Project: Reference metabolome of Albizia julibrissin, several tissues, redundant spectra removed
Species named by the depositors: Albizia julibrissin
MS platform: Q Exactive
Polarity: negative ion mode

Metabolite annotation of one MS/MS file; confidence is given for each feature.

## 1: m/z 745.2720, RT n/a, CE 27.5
+++ (30-100%):
165.0549 [C9H9O3-]	150.0314 [C8H6O3-•]	195.0657 [C10H11O4-]	535.1970 [C30H31O9-]	387.1451 [C21H23O7-]
++ (10-30%):
583.2177 [C31H35O11-]	151.0394 [C8H7O3-]	149.0235	136.0156	181.0501 [C9H9O4-]	122.0362	166.0262	357.1346 [C20H21O6-]	121.0286
+ (0-10%):
536.2013	164.0474	135.0439	180.0421	190.0629	151.0027	59.0125	175.0388
Assignment: Likely formula C37H46O16 ([M-H]-, ion C37H45O16-).

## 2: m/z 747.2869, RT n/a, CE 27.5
+++ (30-100%):
165.0550 [C9H9O3-]	150.0314 [C8H6O3-•]	537.2130 [C30H33O9-]	359.1500 [C20H23O6-]	195.0658 [C10H11O4-]	585.2339 [C31H37O11-]	149.0236 [C8H5O3-]
++ (10-30%):
175.0392	180.0421 [C9H8O4-•]	193.0498 [C10H9O4-]	121.0285	122.0363	205.0867 [C12H13O3-]	190.0628 [C11H10O3-•]
+ (0-10%):
191.0708 [C11H11O3-]	208.0735	194.0576	163.0394 [C9H7O3-]	59.0125	164.0475	586.2366	134.0363
Assignment: Likely formula C37H48O16 ([M-H]-, ion C37H47O16-).

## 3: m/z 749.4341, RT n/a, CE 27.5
+++ (30-100%):
255.2329 [C16H31O2-]	113.0233 [C3H3N3O2-•]
++ (10-30%):
659.4020	75.0074	713.4094 [C40H51F2N8O2- (loss of 2 H2O)]	171.1017	85.0283	71.0125	687.3953 [C38H49F2N8O2- (loss of C2H6O2)]	59.0126	99.0075
+ (0-10%):
505.3021 [C35H38FN2-]	731.4208 [C40H53F2N8O3- (loss of H2O)]	80.9639	256.2366	72.9919	199.0969	87.0076	225.1129 [C12H17O4-]	207.1018	688.3960	175.0240
Assignment: Formula only (level 4): C40H56F2N8O4, [M-H]-.

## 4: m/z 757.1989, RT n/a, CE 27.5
+++ (30-100%):
299.0197	577.1201 [C26H25O15-]	300.0272 [C15H8O7-•]	271.0248	578.1260	301.0351 [C15H9O7-]
++ (10-30%):
151.0028	270.0168	579.1355 [C26H27O15-]	243.0294 [C13H7O5-]	255.0297	241.0138	96.9590	178.9979	298.0117	199.0396 [C12H7O3-]	121.0285
+ (0-10%):
71.0126	245.0093	227.0340	107.0127	85.0281
Assignment: Likely formula C36H38O18 ([M-H]-, ion C36H37O18-). Likely class: Flavonoids.

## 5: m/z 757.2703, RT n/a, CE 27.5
+++ (30-100%):
367.1032 [C17H19O9-]	190.0264 [C10H6O4-•]	205.0500 [C11H9O4-]	175.0028	359.1500 [C20H23O6-]
++ (10-30%):
757.2693 [C38H45O16- (precursor)]	175.0390	223.0608 [C11H11O5-]	164.0470	190.0624	149.0234	727.2598 [C37H43O15- (loss of CH2O)]	205.0858	191.0703	96.9588
+ (0-10%):
71.0126	368.1071	59.0125	180.0417	193.0499 [C10H9O4-]	163.0393 [C9H7O3-]	208.0731
Assignment: Likely formula C38H46O16 ([M-H]-, ion C38H45O16-).

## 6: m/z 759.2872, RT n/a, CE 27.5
+++ (30-100%):
387.1451 [C21H23O7-]	151.0392 [C8H7O3-]	181.0499 [C9H9O4-]	136.0157	166.0264 [C8H6O4-•]	357.1347 [C20H21O6-]	597.2345 [C32H37O11-]
++ (10-30%):
357.0968	372.1202	151.0030
+ (0-10%):
71.0125	567.2199	59.0125	388.1473	285.0406 [C15H9O6-]	137.0239 [C7H5O3-]	342.1105	221.0817 [C12H13O4-]	598.2333	175.0386	85.0281	89.0234
Assignment: Likely formula C38H48O16 ([M-H]-, ion C38H47O16-).

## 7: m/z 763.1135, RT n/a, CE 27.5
+++ (30-100%):
151.0029	178.9980
++ (10-30%):
315.0147	107.0128	65.0020
+ (0-10%):
447.0932 [C21H19O11-]	271.0252	83.0126	169.0134 [C7H5O5-]	301.0346 [C15H9O7-]	63.0227	152.0068	180.0014	300.0274	287.0201	299.0198	243.0298	316.0198	119.0494	163.0026	255.0295	125.0238
Assignment: Likely formula C36H28O19 ([M-H]-, ion C36H27O19-).

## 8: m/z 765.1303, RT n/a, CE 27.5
+++ (30-100%):
317.0300 [C15H9O8-]	447.0926 [C21H19O11-]	109.0284	151.0028	163.0029	178.9977	300.0275 [C15H8O7-•]	190.9978	301.0355 [C15H9O7-]
++ (10-30%):
206.9930	271.0250	255.0294	153.0185 [C7H5O4-]	299.0190	227.0350 [C13H7O4-]	107.0127	152.0105	208.0004
+ (0-10%):
65.0020	318.0345	125.0236 [C6H5O3-]	448.0954
Assignment: Composition C36H29O19-; not identified further.

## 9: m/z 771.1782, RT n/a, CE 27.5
+++ (30-100%):
299.0198	271.0250	639.1360 [C31H27O15-]	301.0354 [C15H9O7-]	300.0269 [C15H8O7-•]	151.0028	771.1758 [C36H35O19- (precursor)]
++ (10-30%):
433.0766 [C20H17O11-]	638.1279 [C31H26O15-•]	315.0514 [C16H11O7-]
+ (0-10%):
59.0125	640.1371	107.0128	227.0339	199.0398 [C12H7O3-]	243.0289	323.0758	255.0296	178.9978	175.0393 [C10H7O3-]	302.0394	272.0285
Assignment: Likely formula C36H36O19 ([M-H]-, ion C36H35O19-).
Possible structures for C36H36O19 [M-H]- (probability): COc1cc(C=CC(=O)OCC2OC(Oc3cc(O)c4c(=O)c(OC5OCC(O)C(O)C5O)c(-c5ccc(O)c(O)c5)oc4c3)C(O)C(O)C2O)ccc1O (in silico) 19%; not listed 81%

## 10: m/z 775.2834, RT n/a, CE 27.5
+++ (30-100%):
165.0186 [C8H5O4-]	195.0658 [C10H11O4-]	299.0198	225.0766 [C11H13O5-]	301.0353 [C15H9O7-]	180.0421 [C9H8O4-•]	271.0249	565.2076 [C31H33O10-]	387.1454 [C21H23O7-]
++ (10-30%):
151.0394 [C8H7O3-]	151.0028	181.0499 [C9H9O4-]	179.0343 [C9H7O4-]	300.0259	165.0549 [C9H9O3-]	136.0158 [C7H4O3-•]	166.0264 [C8H6O4-•]	629.1898 [C31H33O14-]	150.0314 [C8H6O3-•]	137.0236 [C7H5O3-]	613.2276 [C32H37O12-]	210.0527 [C10H10O5-•]
Assignment: Likely formula C38H48O17 ([M-H]-, ion C38H47O17-).

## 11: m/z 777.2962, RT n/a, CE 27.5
+++ (30-100%):
165.0186 [C8H5O4-]	96.9590	195.0657 [C10H11O4-]	180.0421 [C9H8O4-•]	225.0766 [C11H13O5-]	567.2235 [C31H35O10-]	359.1502 [C20H23O6-]	615.2459 [C32H39O12-]
++ (10-30%):
179.0343 [C9H7O4-]	98.9549	137.0235	59.0125	71.0126	759.3080	194.0578 [C10H10O4-•]	190.0625	210.0536 [C10H10O5-•]	113.0236 [C5H5O3-]	175.0397 [C10H7O3-]	205.0868 [C12H13O3-]	191.0710 [C11H11O3-]	389.1593
Assignment: Likely formula C38H50O17 ([M-H]-, ion C38H49O17-).

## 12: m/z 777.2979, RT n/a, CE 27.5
+++ (30-100%):
225.0764 [C11H13O5-]	165.0185 [C8H5O4-]	195.0656 [C10H11O4-]	180.0420 [C9H8O4-•]
++ (10-30%):
359.1502 [C20H23O6-]	615.2444 [C32H39O12-]	179.0342 [C9H7O4-]	210.0529 [C10H10O5-•]	137.0234
+ (0-10%):
59.0125	205.0861	175.0395 [C10H7O3-]	194.0573	71.0127	190.0629	226.0802	166.0218	191.0705	196.0694	567.2226	616.2496	121.0283
Assignment: Likely formula C38H50O17 ([M-H]-, ion C38H49O17-).

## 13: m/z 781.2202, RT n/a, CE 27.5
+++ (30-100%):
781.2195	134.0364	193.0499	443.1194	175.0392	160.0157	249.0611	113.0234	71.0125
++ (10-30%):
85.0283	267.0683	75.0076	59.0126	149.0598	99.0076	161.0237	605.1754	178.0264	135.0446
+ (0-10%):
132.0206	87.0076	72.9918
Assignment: Not annotated.

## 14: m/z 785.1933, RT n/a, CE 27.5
+++ (30-100%):
299.0197	301.0350 [C15H9O7-]	639.1357 [C31H27O15-]	271.0247	300.0269 [C15H8O7-•]	785.1929 [C37H37O19- (precursor)]	151.0028
++ (10-30%):
315.0514 [C16H11O7-]	447.0934 [C21H19O11-]
+ (0-10%):
640.1398	107.0129	638.1281	178.9978	302.0388	243.0303 [C13H7O5-]	323.0787	65.0020	227.0341	272.0293	175.0392 [C10H7O3-]	517.0987	160.0158
Assignment: Likely formula C37H38O19 ([M-H]-, ion C37H37O19-).
Possible structures for C37H38O19 [M-H]- (probability): COc1cc(C=CC(=O)OCC2OC(Oc3cc(O)c4c(=O)c(OC5OC(C)C(O)C(O)C5O)c(-c5ccc(O)c(O)c5)oc4c3)C(O)C(O)C2O)ccc1O (in silico) 9%; COc1cc(C=CC(=O)OCC2OC(Oc3c(-c4ccc(O)c(O)c4)oc4cc(OC5OC(C)C(O)C(O)C5O)cc(O)c4c3=O)C(O)C(O)C2O)ccc1O (in silico) 9%; not listed 82%

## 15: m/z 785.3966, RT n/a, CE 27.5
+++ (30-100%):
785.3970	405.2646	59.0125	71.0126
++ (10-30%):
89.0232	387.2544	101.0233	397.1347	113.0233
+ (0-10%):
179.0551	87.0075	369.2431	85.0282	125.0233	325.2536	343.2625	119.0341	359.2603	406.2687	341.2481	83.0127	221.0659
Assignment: Unknown.

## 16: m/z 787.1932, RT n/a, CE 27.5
+++ (30-100%):
315.0150	191.0554 [C7H11O6-]	287.0196	271.0247	787.1927 [C33H39O22- (precursor)]	316.0218 [C15H8O8-•]	151.0029
++ (10-30%):
178.9978	299.0200	317.0298 [C15H9O8-]	243.0296 [C13H7O5-]	625.1400 [C27H29O17-]	59.0125	71.0126	85.0283	259.0247 [C13H7O6-]	337.0918	479.0821 [C21H19O13-]	152.0104	203.0345 [C11H7O4-]	109.0285	288.0270 [C14H8O7-•]
Assignment: Likely formula C33H40O22 ([M-H]-, ion C33H39O22-).

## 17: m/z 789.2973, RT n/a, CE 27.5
+++ (30-100%):
417.1557 [C22H25O8-]	181.0500 [C9H9O4-]	166.0264 [C8H6O4-•]	627.2444 [C33H39O12-]
++ (10-30%):
387.1458 [C21H23O7-]	151.0028	71.0126	59.0125	387.1067	137.0238 [C7H5O3-]	329.1603 [C16H25O7-]	402.1314 [C21H22O8-•]
+ (0-10%):
89.0232	418.1588	597.2355 [C32H37O11-]	315.1461 [C15H23O7-]	85.0283	101.0233	372.1212	152.0111	109.0283	205.0508 [C11H9O4-]
Assignment: Likely formula C39H50O17 ([M-H]-, ion C39H49O17-).

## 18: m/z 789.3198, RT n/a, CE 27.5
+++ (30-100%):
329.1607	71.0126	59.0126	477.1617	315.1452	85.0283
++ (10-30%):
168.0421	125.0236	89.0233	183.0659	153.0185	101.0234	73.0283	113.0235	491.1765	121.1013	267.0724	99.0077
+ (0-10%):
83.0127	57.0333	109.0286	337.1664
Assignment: Not annotated.

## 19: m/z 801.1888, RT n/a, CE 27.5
+++ (30-100%):
299.0198	301.0353 [C15H9O7-]	271.0248	639.1359 [C31H27O15-]	300.0271 [C15H8O7-•]	151.0028
++ (10-30%):
801.1880 [C37H37O20- (precursor)]	315.0511 [C16H11O7-]	669.1436	757.3492	463.0892 [C21H19O12-]
+ (0-10%):
107.0126	59.0126	178.9979	243.0294 [C13H7O5-]	640.1386	199.0393 [C12H7O3-]	272.0295	638.1285	227.0351 [C13H7O4-]	302.0393	71.0126
Assignment: Likely formula C37H38O20 ([M-H]-, ion C37H37O20-). Likely class: Flavonoids.

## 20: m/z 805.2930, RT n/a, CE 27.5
+++ (30-100%):
165.0550 [C9H9O3-]	150.0314 [C8H6O3-•]	583.2186 [C31H35O11-]	195.0657 [C10H11O4-]	535.1978 [C30H31O9-]	369.1344 [C21H21O6-]
++ (10-30%):
149.0235 [C8H5O3-]	357.1347 [C20H21O6-]	59.0126	584.2205	122.0365 [C7H6O2-•]	339.0878 [C19H15O6-]
+ (0-10%):
164.0470	342.1104	536.2022	180.0420	327.0874 [C18H15O6-]	354.1122	71.0126	326.1168	166.0580	93.0336
Assignment: Likely formula C37H46O16 ([M+CH3COO]-, ion C39H49O18-).

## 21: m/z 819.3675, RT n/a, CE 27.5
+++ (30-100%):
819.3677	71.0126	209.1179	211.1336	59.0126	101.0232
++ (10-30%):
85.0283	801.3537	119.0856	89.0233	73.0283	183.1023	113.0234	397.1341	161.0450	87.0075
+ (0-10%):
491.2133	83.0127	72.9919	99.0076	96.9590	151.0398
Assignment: Unknown.

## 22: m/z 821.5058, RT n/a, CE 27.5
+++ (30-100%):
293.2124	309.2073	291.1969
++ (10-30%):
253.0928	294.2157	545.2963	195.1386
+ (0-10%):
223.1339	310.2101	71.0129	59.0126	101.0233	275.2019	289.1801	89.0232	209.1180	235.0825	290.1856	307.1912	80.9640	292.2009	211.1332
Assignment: No annotation.

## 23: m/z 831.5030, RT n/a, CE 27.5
+++ (30-100%):
78.9578	255.2327 [C16H31O2-]	831.5021 [C43H76O13P- (precursor)]	80.9639
++ (10-30%):
241.0115 [C6H10O8P-]	277.2173 [C18H29O2-]	96.9684	152.9951 [C3H6O5P-]	79.9561
+ (0-10%):
94.9797	223.0005 [C6H8O7P-]	71.0125	391.2257 [C19H36O6P-]	553.2794 [C25H46O11P-]	164.9856	225.0069	256.2361	78.9845	134.9746	59.0124	278.2210	148.9905
Assignment: Level 3: PI 16:0_18:3 | C43H77O13P | [M-H]-.

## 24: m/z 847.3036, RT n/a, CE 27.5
+++ (30-100%):
165.0186 [C8H5O4-]	195.0658 [C10H11O4-]	417.1555 [C22H25O8-]	225.0765 [C11H13O5-]	595.2185 [C32H35O11-]	180.0422 [C9H8O4-•]	181.0499 [C9H9O4-]	166.0264 [C8H6O4-•]
++ (10-30%):
137.0236 [C7H5O3-]	179.0344 [C9H7O4-]	643.2393 [C33H39O13-]	151.0029	596.2234	210.0530 [C10H10O5-•]
+ (0-10%):
165.0552 [C9H9O3-]	205.0500 [C11H9O4-]	387.1506 [C14H27O12-]	151.0390	387.1018 [C27H15O3-]	59.0126	418.1591	194.0582
Assignment: Likely formula C41H52O19 ([M-H]-, ion C41H51O19-).

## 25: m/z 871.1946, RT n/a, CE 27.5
+++ (30-100%):
285.0404 [C15H9O6-]	623.1407 [C31H27O14-]
++ (10-30%):
255.0298	284.0327 [C15H8O6-•]	283.0248	489.1039 [C23H21O12-]
+ (0-10%):
227.0345 [C13H7O4-]	286.0436	299.0559 [C16H11O6-]	624.1442	160.0156	175.0393	323.0775	151.0027	256.0353	134.0361	107.0126	132.0205	161.0233	241.0504	93.0333	183.0444
Assignment: Likely formula C40H40O22 ([M-H]-, ion C40H39O22-). Likely class: Flavonoids.
